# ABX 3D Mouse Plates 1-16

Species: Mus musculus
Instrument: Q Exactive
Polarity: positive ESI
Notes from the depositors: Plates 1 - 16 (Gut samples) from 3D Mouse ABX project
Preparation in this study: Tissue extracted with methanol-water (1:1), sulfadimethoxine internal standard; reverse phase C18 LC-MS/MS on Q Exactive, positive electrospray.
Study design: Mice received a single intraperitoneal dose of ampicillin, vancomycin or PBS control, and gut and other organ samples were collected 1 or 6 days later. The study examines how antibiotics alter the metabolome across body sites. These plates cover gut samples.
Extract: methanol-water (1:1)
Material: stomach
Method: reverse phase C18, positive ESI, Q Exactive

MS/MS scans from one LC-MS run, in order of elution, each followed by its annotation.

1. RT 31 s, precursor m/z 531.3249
abundant: 418.241 [C16H32N7O6+]	531.325 [C22H43N8O7+ (precursor)]
less abundant: 70.065 [C4H8N+]	74.060 [C3H8NO+]	112.087 [C5H10N3+]	115.087 [C5H11N2O+]	143.082 [C6H11N2O2+]	175.119 [C6H15N4O2+]	241.130 [C10H17N4O3+]	271.177 [C12H23N4O3+]
low abundance: 113.071 [C5H9N2O+]	158.093 [C6H12N3O2+]	199.108 [C9H15N2O3+]	216.135 [C9H18N3O3+]	244.130	259.141 [C10H19N4O4+]	372.226	400.230 [C16H30N7O5+]
-> C22H43N8O7+; most likely C22H42N8O7 as [M+H]+. No structure assigned.
Structure candidates for C22H42N8O7 [M+H]+, most likely first: 8% CC(C)CC(NC(=O)C(CCCNC(=N)N)NC(=O)C(NC(=O)C(C)NC(=O)C(C)N)C(C)O)C(=O)O (in silico); 4% CCC(C)C(NC(=O)C(CCCNC(=N)N)NC(=O)C(NC(=O)C(C)NC(=O)C(C)N)C(C)O)C(=O)O (in silico); 88% not listed

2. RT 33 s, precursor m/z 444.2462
abundant: 70.065 [C4H8N+]	86.097 [C5H12N+]	147.077 [C5H11N2O3+]	167.082 [C8H11N2O2+]
less abundant: 72.081 [C4H10N+]	84.081 [C5H10N+]	87.055 [C3H7N2O+]	129.102 [C6H13N2O+]	130.050 [C5H8NO3+]	152.057 [C5H6N5O+]	157.097 [C7H13N2O2+]	185.092 [C8H13N2O3+]	260.161 [C11H22N3O4+]	280.166 [C14H22N3O3+]
low abundance: 84.045 [C4H6NO+]	116.071 [C5H10NO2+]	173.129 [C8H17N2O2+]	298.176 [C14H24N3O4+]
-> C19H34N5O7+; most likely C19H33N5O7 as [M+H]+. No structure assigned. Likely class: Polypeptides.
Structure candidates for C19H33N5O7 [M+H]+, most likely first: 7% CC(C)CC(NC(=O)C(CO)NC(=O)C1CCCN1)C(=O)NC(CCC(N)=O)C(=O)O (in silico); 4% CCC(C)C(NC(=O)C(CO)NC(=O)C1CCCN1)C(=O)NC(CCC(N)=O)C(=O)O (in silico); 89% not listed

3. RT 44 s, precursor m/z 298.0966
abundant: 136.062 [C5H6N5+]
less abundant: 84.081	86.097
low abundance: 61.011 [C2H5S+]	70.066	72.081	87.100	110.071	120.081	129.103	182.081	298.097 [C11H16N5O3S+ (precursor)]
-> Formula C11H15N5O3S, ion [M+H]+. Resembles 5'-methylthioadenosine (CSCC1OC(n2cnc3c(N)ncnc32)C(O)C1O) but not peak for peak; possibly an isomer. Compound class: Nucleosides, nucleotides, and analogues > 5-deoxyribonucleosides.

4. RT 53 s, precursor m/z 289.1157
abundant: 289.116 [C13H18N2NaO4+ (precursor)]
less abundant: 70.066 [C4H8N+]	72.081 [C4H10N+]	86.097 [C5H12N+]	129.103 [C6H13N2O+]	175.120
low abundance: 60.056	74.061 [C3H8NO+]	84.081 [C5H10N+]	92.913	101.874	110.071	120.081 [C8H10N+]	136.076 [C8H10NO+]	143.118 [C7H15N2O+]	158.093	247.005	265.893
-> C13H18N2NaO4+; most likely C13H18N2O4 as [M+Na]+. No structure assigned. Likely class: Carboxylic acids and derivatives.
Structure candidates for C13H18N2O4 [M+Na]+, most likely first: 14% COC(=O)C(Cc1ccccc1)NC(=O)C(N)CO (in silico); 86% not listed

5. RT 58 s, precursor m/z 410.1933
abundant: 70.066 [C4H8N+]	72.081 [C4H10N+]	86.097 [C5H12N+]	201.123 [C9H17N2O3+]
less abundant: 84.045 [C4H6NO+]	102.055 [C4H8NO2+]	120.081 [C8H10N+]	129.102 [C6H13N2O+]	136.076 [C8H10NO+]	229.118 [C10H17N2O4+]
low abundance: 84.081 [C5H10N+]	88.040 [C3H6NO2+]	110.071 [C5H8N3+]	166.087 [C9H12NO2+]	181.061 [C8H9N2O3+]	182.082 [C9H12NO3+]	266.978	293.113 [C14H17N2O5+]
-> C19H28N3O7+; most likely C19H27N3O7 as [M+H]+. No structure assigned. Likely class: Polypeptides.
Structure candidates for C19H27N3O7 [M+H]+, most likely first: 48% Val-Glu-Tyr, CC(C)C(N)C(=O)NC(CCC(=O)O)C(=O)NC(Cc1ccc(O)cc1)C(=O)O; 8% Glu-Val-Tyr, CC(C)C(NC(=O)C(N)CCC(=O)O)C(=O)NC(Cc1ccc(O)cc1)C(=O)O; 44% not listed

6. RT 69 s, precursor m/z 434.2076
abundant: 70.066 [C4H8N+]	72.081 [C4H10N+]	86.097 [C5H12N+]	87.055 [C3H7N2O+]
less abundant: 129.102 [C6H13N2O+]	136.076 [C8H10NO+]	171.113 [C8H15N2O2+]	286.140 [C12H20N3O5+]
low abundance: 74.061 [C3H8NO+]	84.045 [C4H6NO+]	84.081 [C5H10N+]	87.100	110.071 [C5H8N3+]	231.096	247.075 [C9H15N2O4S+]	264.102 [C9H18N3O4S+]	285.155 [C12H21N4O4+]	355.174
-> C17H32N5O6S+; most likely C17H31N5O6S as [M+H]+. No structure assigned. Likely class: Polypeptides.
Structure candidates for C17H31N5O6S [M+H]+, most likely first: 8% CSCCC(NC(=O)C(CC(N)=O)NC(=O)CNC(=O)C(N)CC(C)C)C(=O)O (in silico); 3% CCC(C)C(N)C(=O)NCC(=O)NC(CC(N)=O)C(=O)NC(CCSC)C(=O)O (in silico); 89% not listed

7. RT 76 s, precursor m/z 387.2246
abundant: 70.066 [C4H8N+]	72.081 [C4H10N+]	86.097 [C5H12N+]	217.119 [C9H17N2O4+]
less abundant: 84.081 [C5H10N+]	129.102 [C6H13N2O+]
low abundance: 56.050 [C3H6N+]	60.065	107.918	120.081 [C8H10N+]	136.077	143.117 [C7H15N2O+]	247.024
-> C17H31N4O6+; most likely C17H30N4O6 as [M+H]+. No structure assigned. Likely class: Polypeptides.
Structure candidates for C17H30N4O6 [M+H]+, most likely first: 7% CCC(C)C(NC(=O)CN)C(=O)N1CCCC1C(=O)NC(C(=O)O)C(C)O (in silico); 3% CC(C)CC(NC(=O)CN)C(=O)N1CCCC1C(=O)NC(C(=O)O)C(C)O (in silico); 90% not listed

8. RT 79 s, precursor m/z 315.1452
abundant: 70.065 [C4H8N+]	83.061 [C4H7N2+]	84.081 [C5H10N+]	86.097 [C5H12N+]	129.102 [C6H13N2O+]	188.071 [C11H10NO2+]	315.144 [C16H19N4O3+ (precursor)]
less abundant: 72.081 [C4H10N+]	130.066 [C9H8N+]	157.097 [C7H13N2O2+]	270.124 [C15H16N3O2+ (CH3NO lost)]
low abundance: 84.045 [C4H6NO+]	110.071 [C5H8N3+]	129.066 [C5H9N2O2+]	159.092 [C10H11N2+]	185.093 [C8H13N2O3+]	205.097 [C11H13N2O2+]	269.139 [C15H17N4O+ (CH2O2 lost)]
-> Ion formula C16H19N4O3+; adduct and structure open. Likely class: Carboxylic acids and derivatives.
Structure candidates, most likely first: 15% Glutaminyl-tryptophan, NC(=O)CCC(N)C(=O)NC(Cc1c[nH]c2ccccc12)C(=O)O as [M+H-H2O]+; 11% NC1=NC(C(=O)NC(Cc2c[nH]c3ccccc23)C(=O)O)CC1 as [M+H]+ (in silico); 74% not listed

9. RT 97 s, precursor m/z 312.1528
abundant: 312.154 [C18H22N3S+ (precursor)]
less abundant: 70.065 [C4H8N+]	72.081 [C4H10N+]	84.081 [C5H10N+]	86.097 [C5H12N+]
low abundance: 52.083	84.044	102.037 [C4H8NS+]	111.857	120.081 [C8H10N+]	129.103	129.981	277.341
-> Level 4: C18H22N3S+.

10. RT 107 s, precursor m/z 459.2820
abundant: 70.065 [C4H8N+]	72.081 [C4H10N+]	86.097 [C5H12N+]	185.165 [C10H21N2O+]	213.160 [C11H21N2O2+]	247.129 [C10H19N2O5+]
less abundant: 148.060 [C5H10NO4+]
low abundance: 84.045 [C4H6NO+]	84.081 [C5H10N+]	129.102 [C6H13N2O+]	147.076 [C5H11N2O3+]	215.157	256.906	301.769	359.363
-> C21H39N4O7+; most likely C21H38N4O7 as [M+H]+. No structure assigned. Likely class: Polypeptides.

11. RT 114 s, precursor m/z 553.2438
abundant: 120.081 [C8H10N+]	260.107
less abundant: 70.065 [C4H8N+]	84.044 [C4H6NO+]	101.071 [C4H9N2O+]	165.102 [C9H13N2O+]	261.091	276.134 [C14H18N3O3+]	278.117 [C10H20N3O4S+]
low abundance: 86.096 [C5H12N+]	104.053	129.066 [C5H9N2O2+]	129.102 [C6H13N2O+]	150.058 [C5H12NO2S+]	167.081 [C8H11N2O2+]	193.885	213.088	259.108
-> C24H37N6O7S+; most likely C24H36N6O7S as [M+H]+. No structure assigned. Likely class: Polypeptides.
Structure candidates for C24H36N6O7S [M+H]+, most likely first: 21% CSCCC(NC(=O)C(CCC(N)=O)NC(=O)C(CCC(N)=O)NC(=O)C(N)Cc1ccccc1)C(=O)O (in silico); 79% not listed

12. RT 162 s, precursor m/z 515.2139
abundant: 86.097 [C5H12N+]	120.081 [C8H10N+]	166.086 [C9H12NO2+]
less abundant: 60.045 [C2H6NO+]	70.065 [C4H8N+]	72.081 [C4H10N+]	84.045 [C4H6NO+]	84.081 [C5H10N+]	129.102 [C6H13N2O+]	207.113 [C11H15N2O2+]	217.098 [C12H13N2O2+]	235.108 [C12H15N2O3+]	253.118 [C12H17N2O4+]	263.103 [C13H15N2O4+]
low abundance: 110.071 [C5H8N3+]	136.076 [C8H10NO+]	203.067 [C7H11N2O5+]	350.135 [C16H20N3O6+]
-> C25H31N4O8+; most likely C25H30N4O8 as [M+H]+. No structure assigned. Likely class: Polypeptides.
Structure candidates for C25H30N4O8 [M+H]+, most likely first: 20% NC(Cc1ccccc1)C(=O)NC(CC(=O)O)C(=O)NC(CO)C(=O)NC(Cc1ccccc1)C(=O)O (in silico); 80% not listed
